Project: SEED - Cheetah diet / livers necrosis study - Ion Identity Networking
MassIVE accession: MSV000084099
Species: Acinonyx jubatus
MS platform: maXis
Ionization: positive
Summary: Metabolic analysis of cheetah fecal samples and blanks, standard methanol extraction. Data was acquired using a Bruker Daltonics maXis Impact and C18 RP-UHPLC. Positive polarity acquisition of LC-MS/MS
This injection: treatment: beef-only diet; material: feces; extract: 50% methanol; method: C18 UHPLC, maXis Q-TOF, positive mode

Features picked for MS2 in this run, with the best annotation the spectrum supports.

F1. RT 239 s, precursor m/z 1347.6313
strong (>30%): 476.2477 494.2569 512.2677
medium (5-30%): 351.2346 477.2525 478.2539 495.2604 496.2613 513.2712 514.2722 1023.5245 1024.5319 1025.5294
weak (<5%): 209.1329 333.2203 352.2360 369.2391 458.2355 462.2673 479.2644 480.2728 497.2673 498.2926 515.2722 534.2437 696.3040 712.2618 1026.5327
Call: Unknown.

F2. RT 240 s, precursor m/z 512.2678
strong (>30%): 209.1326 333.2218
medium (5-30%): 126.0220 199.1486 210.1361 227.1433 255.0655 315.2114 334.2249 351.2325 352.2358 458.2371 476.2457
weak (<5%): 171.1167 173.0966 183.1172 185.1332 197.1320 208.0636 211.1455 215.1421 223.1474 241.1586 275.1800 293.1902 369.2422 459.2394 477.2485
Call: Composition C26H42NO7S+; not identified further. Likely class: Steroids and steroid derivatives.
Assigned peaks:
- 476.2457 C26H38NO5S+ (2 H2O lost)
- 458.2371 C26H36NO4S+ (3 H2O lost)
- 351.2325 C24H31O2+ (C2H11NO5S lost)
- 333.2218 C24H29O+ (C2H13NO6S lost)
- 315.2114 C24H27+ (C2H15NO7S lost)
- 275.1800 C21H23+
- 255.0655 C15H11O4+
- 227.1433 C16H19O+
- 223.1474 C17H19+
- 209.1326 C16H17+
- 208.0636 C7H14NO4S+
- 199.1486 C15H19+
- 183.1172 C14H15+
- 126.0220 C2H8NO3S+

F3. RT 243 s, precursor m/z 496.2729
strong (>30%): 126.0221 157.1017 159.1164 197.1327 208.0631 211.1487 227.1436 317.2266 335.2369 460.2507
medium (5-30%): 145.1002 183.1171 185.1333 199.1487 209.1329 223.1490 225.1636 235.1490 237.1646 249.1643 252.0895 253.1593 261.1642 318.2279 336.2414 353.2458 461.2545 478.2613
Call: Composition C26H42NO6S+; not identified further. Likely class: Steroids and steroid derivatives.
Assigned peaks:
- 478.2613 C26H40NO5S+ (H2O lost)
- 460.2507 C26H38NO4S+ (2 H2O lost)
- 335.2369 C24H31O+ (C2H11NO5S lost)
- 317.2266 C24H29+ (C2H13NO6S lost)
- 261.1642 C20H21+
- 253.1593 C18H21O+
- 252.0895 C9H18NO5S+
- 249.1643 C19H21+
- 237.1646 C18H21+
- 235.1490 C18H19+
- 227.1436 C16H19O+
- 225.1636 C17H21+
- 223.1490 C17H19+
- 211.1487 C16H19+
- 209.1329 C16H17+
- 208.0631 C7H14NO4S+
- 199.1487 C15H19+
- 197.1327 C15H17+
- 185.1333 C14H17+
- 183.1171 C14H15+
- 159.1164 C12H15+
- 157.1017 C12H13+
- 126.0221 C2H8NO3S+

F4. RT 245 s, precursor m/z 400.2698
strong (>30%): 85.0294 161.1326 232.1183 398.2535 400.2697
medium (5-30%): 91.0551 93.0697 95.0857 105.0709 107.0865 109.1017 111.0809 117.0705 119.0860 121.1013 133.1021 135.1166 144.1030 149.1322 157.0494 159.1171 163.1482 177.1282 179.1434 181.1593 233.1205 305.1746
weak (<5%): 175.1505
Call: Lipid: CAR 14:2;O2 (C21H37NO6, [M+H]+).
Assigned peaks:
- 400.2697 C21H38NO6+ (precursor)
- 305.1746 C18H25O4+ (C3H13NO2 lost)
- 232.1183 C10H18NO5+ (C11H20O lost)
- 181.1593 C12H21O+
- 179.1434 C12H19O+
- 177.1282 C12H17O+
- 163.1482 C12H19+
- 161.1326 C12H17+
- 159.1171 C12H15+
- 157.0494 C7H9O4+
- 149.1322 C11H17+
- 144.1030 C7H14NO2+
- 135.1166 C10H15+
- 133.1021 C10H13+
- 121.1013 C9H13+
- 119.0860 C9H11+
- 117.0705 C9H9+
- 111.0809 C7H11O+
- 109.1017 C8H13+
- 107.0865 C8H11+
- 105.0709 C8H9+
- 95.0857 C7H11+
- 93.0697 C7H9+
- 91.0551 C7H7+
- 85.0294 C4H5O2+

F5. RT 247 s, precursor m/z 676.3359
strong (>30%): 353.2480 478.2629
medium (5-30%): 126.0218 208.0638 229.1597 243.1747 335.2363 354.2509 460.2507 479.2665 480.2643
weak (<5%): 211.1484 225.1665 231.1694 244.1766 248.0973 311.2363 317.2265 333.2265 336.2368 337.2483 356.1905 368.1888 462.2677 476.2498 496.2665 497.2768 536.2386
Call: Ion C32H54NO12S+, likely [M+H]+ of C32H53NO12S; structure open. Likely class: Steroids and steroid derivatives.
Assigned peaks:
- 480.2643 C22H42NO8S+ (C10H12O4 lost)
- 478.2629 C26H40NO5S+ (C6H14O7 lost)
- 353.2480 C24H33O2+
- 335.2363 C24H31O+
- 243.1747 C17H23O+
- 229.1597 C16H21O+
- 208.0638 C7H14NO4S+
- 126.0218 C2H8NO3S+
Ranked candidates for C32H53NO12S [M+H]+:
- CC(CCC(=O)NCCS(=O)(=O)O)C1CCC2C3C(O)CC4CC(=O)CCC4(C)C3CC(OC3OC(CO)C(O)C(O)C3O)C12C (in silico): 7%
- CC(CCC(=O)NCCS(=O)(=O)O)C1CCC2C3C(OC4OC(CO)C(O)C(O)C4O)CC4CC(=O)CCC4(C)C3CC(O)C12C (in silico): 3%
- not listed: 90%

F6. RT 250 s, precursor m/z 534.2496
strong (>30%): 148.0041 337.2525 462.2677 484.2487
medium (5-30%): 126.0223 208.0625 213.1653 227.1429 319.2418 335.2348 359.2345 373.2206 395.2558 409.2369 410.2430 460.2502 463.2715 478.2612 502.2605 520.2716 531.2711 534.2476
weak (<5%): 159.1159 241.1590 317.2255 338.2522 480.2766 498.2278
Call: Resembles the [M+Na]+ spectrum of Taurocholic acid (CC(CCC(=O)NCCS(=O)(=O)O)C1CCC2C3C(O)CC4CC(O)CCC4(C)C3CC(O)C12C, m/z 538.2809); the precursor differs by -H4. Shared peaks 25, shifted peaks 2. Formula C26H41NO7S, [M+Na]+. The formula is firmer than the structure.
Assigned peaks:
- 534.2476 C26H41NNaO7S+ (precursor)
- 409.2369 C24H34NaO4+ (C2H7NO3S lost)
- 395.2558 C24H36NaO3+ (C2H5NO4S lost)
- 338.2522 C20H36NOS+ (C6H5NaO6 lost)
- 227.1429 C16H19O+
- 126.0223 C2H8NO3S+

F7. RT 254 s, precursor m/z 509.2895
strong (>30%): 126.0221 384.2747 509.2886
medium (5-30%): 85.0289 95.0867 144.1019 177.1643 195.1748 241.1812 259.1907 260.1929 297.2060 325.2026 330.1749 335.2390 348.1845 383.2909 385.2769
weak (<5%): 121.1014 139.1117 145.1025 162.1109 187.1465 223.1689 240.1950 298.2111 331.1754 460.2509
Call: Ion C23H45N2O8S+, likely [M+H]+ of C23H44N2O8S; structure open. Likely class: Fatty Acyls.
Assigned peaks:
- 509.2886 C23H45N2O8S+ (precursor)
- 384.2747 C21H38NO5+ (C2H7NO3S lost)
- 383.2909 C21H39N2O4+ (C2H6O4S lost)
- 348.1845 C16H30NO5S+ (C7H15NO3 lost)
- 330.1749 C16H28NO4S+ (C7H17NO4 lost)
- 325.2026 C18H29O5+ (C5H16N2O3S lost)
- 297.2060 C17H29O4+
- 259.1907 C14H27O4+
- 241.1812 C14H25O3+
- 223.1689 C14H23O2+
- 195.1748 C13H23O+
- 177.1643 C13H21+
- 144.1019 C7H14NO2+
- 126.0221 C2H8NO3S+
- 85.0289 C4H5O2+
Ranked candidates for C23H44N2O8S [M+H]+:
- C[N+](C)(C)CC(CC(=O)[O-])OC(=O)CCCCCCCCCCCCC(=O)NCCS(=O)(=O)O (in silico): 22%
- not listed: 78%

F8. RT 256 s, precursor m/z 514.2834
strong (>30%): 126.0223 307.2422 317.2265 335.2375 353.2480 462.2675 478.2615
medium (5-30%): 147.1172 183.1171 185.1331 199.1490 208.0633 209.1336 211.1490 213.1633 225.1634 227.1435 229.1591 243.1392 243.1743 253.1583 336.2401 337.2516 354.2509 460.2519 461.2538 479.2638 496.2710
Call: Composition C26H44NO7S+; not identified further. Likely class: Steroids and steroid derivatives.
Assigned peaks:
- 478.2615 C26H40NO5S+ (2 H2O lost)
- 460.2519 C26H38NO4S+ (3 H2O lost)
- 353.2480 C24H33O2+ (C2H11NO5S lost)
- 337.2516 C24H33O+ (C2H11NO6S lost)
- 335.2375 C24H31O+ (C2H13NO6S lost)
- 317.2265 C24H29+ (C2H15NO7S lost)
- 307.2422 C23H31+
- 253.1583 C18H21O+
- 243.1743 C17H23O+
- 243.1392 C16H19O2+
- 229.1591 C16H21O+
- 227.1435 C16H19O+
- 225.1634 C17H21+
- 213.1633 C16H21+
- 211.1490 C16H19+
- 209.1336 C16H17+
- 208.0633 C7H14NO4S+
- 199.1490 C15H19+
- 185.1331 C14H17+
- 183.1171 C14H15+
- 147.1172 C11H15+
- 126.0223 C2H8NO3S+

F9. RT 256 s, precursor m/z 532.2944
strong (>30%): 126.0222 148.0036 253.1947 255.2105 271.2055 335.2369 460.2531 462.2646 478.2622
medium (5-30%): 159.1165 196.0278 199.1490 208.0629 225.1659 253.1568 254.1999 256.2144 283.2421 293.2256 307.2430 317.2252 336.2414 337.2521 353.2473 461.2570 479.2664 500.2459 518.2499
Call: Ion C26H46NO8S+, likely [M+H]+ of C26H45NO8S; structure open. Likely class: Steroids and steroid derivatives.
Assigned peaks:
- 500.2459 C25H40O8S+•
- 478.2622 C26H40NO5S+ (3 H2O lost)
- 460.2531 C26H38NO4S+ (H8O4 lost)
- 353.2473 C24H33O2+ (C2H13NO6S lost)
- 337.2521 C24H33O+ (C2H13NO7S lost)
- 335.2369 C24H31O+ (C2H15NO7S lost)
- 307.2430 C23H31+
- 283.2421 C21H31+
- 271.2055 C19H27O+
- 255.2105 C19H27+
- 253.1947 C19H25+
- 199.1490 C15H19+
- 196.0278 C5H10NO5S+
- 159.1165 C12H15+
- 126.0222 C2H8NO3S+

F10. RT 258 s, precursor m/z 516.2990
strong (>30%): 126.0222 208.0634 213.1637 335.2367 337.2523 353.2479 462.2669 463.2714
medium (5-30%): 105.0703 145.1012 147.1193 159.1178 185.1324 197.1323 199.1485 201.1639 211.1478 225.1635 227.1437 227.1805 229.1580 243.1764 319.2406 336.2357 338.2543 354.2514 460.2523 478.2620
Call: Tentative: Taurocholic acid (C26H45NO7S, [M+H]+), C1(O)CC2C(C(O)CC3CC(O)CCC32C)C2CCC(C(C)CCC(=O)NCCS(=O)(=O)O)C12C, or a close isomer.
Assigned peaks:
- 462.2669 C26H40NO4S+ (3 H2O lost)
- 337.2523 C24H33O+ (C2H13NO6S lost)
- 229.1580 C16H21O+
- 227.1805 C17H23+
- 227.1437 C16H19O+
- 225.1635 C17H21+
- 213.1637 C16H21+
- 211.1478 C16H19+
- 208.0634 C7H14NO4S+
- 201.1639 C15H21+
- 199.1485 C15H19+
- 197.1323 C15H17+
- 185.1324 C14H17+
- 159.1178 C12H15+
- 145.1012 C11H13+
- 126.0222 C2H8NO3S+
- 105.0703 C8H9+

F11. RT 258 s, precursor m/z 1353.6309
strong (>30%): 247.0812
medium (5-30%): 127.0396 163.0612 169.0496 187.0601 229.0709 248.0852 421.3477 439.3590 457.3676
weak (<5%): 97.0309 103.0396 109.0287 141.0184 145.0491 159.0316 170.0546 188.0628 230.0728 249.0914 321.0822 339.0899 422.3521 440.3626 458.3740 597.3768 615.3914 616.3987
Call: Composition C63H101O31+; not identified further. Likely class: Organooxygen compounds.
Assigned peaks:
- 457.3676 C30H49O3+
- 439.3590 C30H47O2+
- 421.3477 C30H45O+
- 247.0812 C10H15O7+
- 229.0709 C10H13O6+
- 187.0601 C8H11O5+
- 169.0496 C8H9O4+
- 163.0612 C6H11O5+
- 127.0396 C6H7O3+
- 109.0287 C6H5O2+

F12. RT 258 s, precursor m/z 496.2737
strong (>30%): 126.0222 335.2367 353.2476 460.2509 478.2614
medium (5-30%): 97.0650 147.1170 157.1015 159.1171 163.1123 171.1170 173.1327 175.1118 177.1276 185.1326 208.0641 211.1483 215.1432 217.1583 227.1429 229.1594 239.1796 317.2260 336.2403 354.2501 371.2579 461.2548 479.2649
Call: Composition C26H42NO6S+; not identified further.
Assigned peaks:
- 478.2614 C26H40NO5S+ (H2O lost)
- 460.2509 C26H38NO4S+ (2 H2O lost)
- 371.2579 C24H35O3+ (C2H7NO3S lost)
- 353.2476 C24H33O2+ (C2H9NO4S lost)
- 335.2367 C24H31O+ (C2H11NO5S lost)
- 317.2260 C24H29+ (C2H13NO6S lost)
- 239.1796 C18H23+
- 229.1594 C16H21O+
- 227.1429 C16H19O+
- 217.1583 C15H21O+
- 215.1432 C15H19O+
- 211.1483 C16H19+
- 208.0641 C7H14NO4S+
- 185.1326 C14H17+
- 177.1276 C12H17O+
- 175.1118 C12H15O+
- 173.1327 C13H17+
- 171.1170 C13H15+
- 163.1123 C11H15O+
- 159.1171 C12H15+
- 157.1015 C12H13+
- 147.1170 C11H15+
- 126.0222 C2H8NO3S+
- 97.0650 C6H9O+

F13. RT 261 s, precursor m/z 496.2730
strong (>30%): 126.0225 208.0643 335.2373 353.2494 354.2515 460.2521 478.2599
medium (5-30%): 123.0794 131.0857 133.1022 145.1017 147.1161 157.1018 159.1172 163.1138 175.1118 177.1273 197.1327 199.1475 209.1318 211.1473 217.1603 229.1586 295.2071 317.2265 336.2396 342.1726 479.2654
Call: Composition C26H42NO6S+; not identified further. Likely class: Steroids and steroid derivatives.
Assigned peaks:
- 460.2521 C26H38NO4S+ (2 H2O lost)
- 353.2494 C24H33O2+ (C2H9NO4S lost)
- 342.1726 C17H28NO4S+ (C9H14O2 lost)
- 335.2373 C24H31O+ (C2H11NO5S lost)
- 317.2265 C24H29+ (C2H13NO6S lost)
- 295.2071 C21H27O+
- 229.1586 C16H21O+
- 209.1318 C16H17+
- 208.0643 C7H14NO4S+
- 199.1475 C15H19+
- 197.1327 C15H17+
- 177.1273 C12H17O+
- 175.1118 C12H15O+
- 159.1172 C12H15+
- 157.1018 C12H13+
- 147.1161 C11H15+
- 145.1017 C11H13+
- 133.1022 C10H13+
- 131.0857 C10H11+
- 126.0225 C2H8NO3S+

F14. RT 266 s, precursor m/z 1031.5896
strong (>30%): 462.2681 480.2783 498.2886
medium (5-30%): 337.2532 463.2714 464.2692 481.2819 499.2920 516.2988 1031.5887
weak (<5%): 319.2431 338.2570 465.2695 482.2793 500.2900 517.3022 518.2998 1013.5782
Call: Composition C52H91N2O14S2+; not identified further. Likely class: Steroids and steroid derivatives.
Assigned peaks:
- 1031.5887 C52H91N2O14S2+ (precursor)
- 464.2692 C22H42NO7S+
- 462.2681 C26H40NO4S+

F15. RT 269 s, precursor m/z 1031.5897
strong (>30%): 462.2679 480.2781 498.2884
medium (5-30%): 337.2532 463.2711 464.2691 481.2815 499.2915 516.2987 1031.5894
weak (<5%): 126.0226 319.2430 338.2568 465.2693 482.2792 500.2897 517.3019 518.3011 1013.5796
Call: Composition C52H91N2O14S2+; not identified further.
Assigned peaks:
- 1031.5894 C52H91N2O14S2+ (precursor)
- 464.2691 C22H42NO7S+
- 462.2679 C26H40NO4S+

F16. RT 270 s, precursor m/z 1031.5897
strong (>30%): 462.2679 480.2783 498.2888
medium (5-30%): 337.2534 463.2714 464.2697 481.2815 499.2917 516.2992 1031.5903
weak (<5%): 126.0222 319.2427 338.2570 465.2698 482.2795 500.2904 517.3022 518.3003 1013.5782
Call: Composition C52H91N2O14S2+; not identified further. Likely class: Steroids and steroid derivatives.
Assigned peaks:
- 1031.5903 C52H91N2O14S2+ (precursor)
- 462.2679 C26H40NO4S+

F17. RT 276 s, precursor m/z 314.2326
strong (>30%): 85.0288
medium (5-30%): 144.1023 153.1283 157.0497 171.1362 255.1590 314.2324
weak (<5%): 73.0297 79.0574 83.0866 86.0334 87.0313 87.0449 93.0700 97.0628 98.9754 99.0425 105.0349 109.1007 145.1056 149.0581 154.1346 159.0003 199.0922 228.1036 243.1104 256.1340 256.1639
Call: CAR 10:1, C17H31NO4, [M+H]+; acylcarnitine by its class-specific fragments.
Assigned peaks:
- 314.2324 C17H32NO4+ (precursor)
- 255.1590 C14H23O4+ (C3H9N lost)
- 157.0497 C7H9O4+ (C10H23N lost)
- 153.1283 C10H17O+ (C7H15NO3 lost)
- 144.1023 C7H14NO2+ (C10H18O2 lost)
- 85.0288 C4H5O2+

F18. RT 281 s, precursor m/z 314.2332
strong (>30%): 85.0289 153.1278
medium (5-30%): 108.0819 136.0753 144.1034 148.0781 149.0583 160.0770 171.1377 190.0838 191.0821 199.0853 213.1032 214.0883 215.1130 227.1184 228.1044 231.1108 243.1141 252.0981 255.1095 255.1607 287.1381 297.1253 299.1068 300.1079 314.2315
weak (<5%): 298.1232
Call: Lipid: CAR 10:1 (C17H31NO4, [M+H]+).
Assigned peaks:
- 314.2315 C17H32NO4+ (precursor)
- 255.1607 C14H23O4+ (C3H9N lost)
- 171.1377 C10H19O2+ (C7H13NO2 lost)
- 160.0770 C10H10NO+ (C7H22O3 lost)
- 153.1278 C10H17O+ (C7H15NO3 lost)
- 136.0753 C8H10NO+ (C9H22O3 lost)
- 108.0819 C7H10N+
- 85.0289 C4H5O2+

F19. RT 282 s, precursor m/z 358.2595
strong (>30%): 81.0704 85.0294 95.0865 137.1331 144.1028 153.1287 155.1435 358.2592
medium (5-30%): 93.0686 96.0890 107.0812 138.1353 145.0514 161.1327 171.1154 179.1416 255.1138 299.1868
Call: [M+H]+ of CAR 12:1;O, C19H35NO5 (rule-based lipid annotation). Only the carbons, unsaturation and extra oxygens of the chain are known.
Assigned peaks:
- 358.2592 C19H36NO5+ (precursor)
- 299.1868 C16H27O5+ (C3H9N lost)
- 161.1327 C12H17+ (C7H19NO5 lost)
- 155.1435 C10H19O+
- 144.1028 C7H14NO2+
- 137.1331 C10H17+
- 95.0865 C7H11+
- 85.0294 C4H5O2+
- 81.0704 C6H9+

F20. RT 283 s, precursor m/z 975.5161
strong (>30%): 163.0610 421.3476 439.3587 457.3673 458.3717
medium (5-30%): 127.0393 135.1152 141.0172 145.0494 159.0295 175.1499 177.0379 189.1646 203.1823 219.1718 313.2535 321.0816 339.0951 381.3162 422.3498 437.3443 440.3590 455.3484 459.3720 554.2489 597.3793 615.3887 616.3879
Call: Ion C48H79O20+, likely [M+H]+ of C48H78O20; structure open.
Assigned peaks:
- 615.3887 C36H55O8+
- 597.3793 C36H53O7+
- 457.3673 C30H49O3+
- 439.3587 C30H47O2+
- 437.3443 C30H45O2+
- 421.3476 C30H45O+
- 381.3162 C27H41O+
- 321.0816 C12H17O10+
- 313.2535 C22H33O+
- 189.1646 C14H21+
- 163.0610 C6H11O5+
- 159.0295 C6H7O5+
- 145.0494 C6H9O4+
- 127.0393 C6H7O3+

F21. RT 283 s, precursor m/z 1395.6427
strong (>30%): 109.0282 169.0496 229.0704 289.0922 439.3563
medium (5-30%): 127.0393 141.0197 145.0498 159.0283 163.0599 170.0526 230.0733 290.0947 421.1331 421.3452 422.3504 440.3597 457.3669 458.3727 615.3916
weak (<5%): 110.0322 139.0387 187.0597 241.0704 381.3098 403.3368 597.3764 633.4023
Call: No annotation.

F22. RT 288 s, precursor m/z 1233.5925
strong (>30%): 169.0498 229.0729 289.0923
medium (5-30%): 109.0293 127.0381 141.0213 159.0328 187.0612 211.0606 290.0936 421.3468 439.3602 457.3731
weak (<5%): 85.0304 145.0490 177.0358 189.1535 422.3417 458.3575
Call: Composition C59H93O27+; not identified further. Likely class: Organooxygen compounds.
Assigned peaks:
- 439.3602 C30H47O2+
- 421.3468 C30H45O+
- 289.0923 C12H17O8+
- 211.0606 C10H11O5+
- 187.0612 C8H11O5+
- 169.0498 C8H9O4+
- 145.0490 C6H9O4+
- 109.0293 C6H5O2+
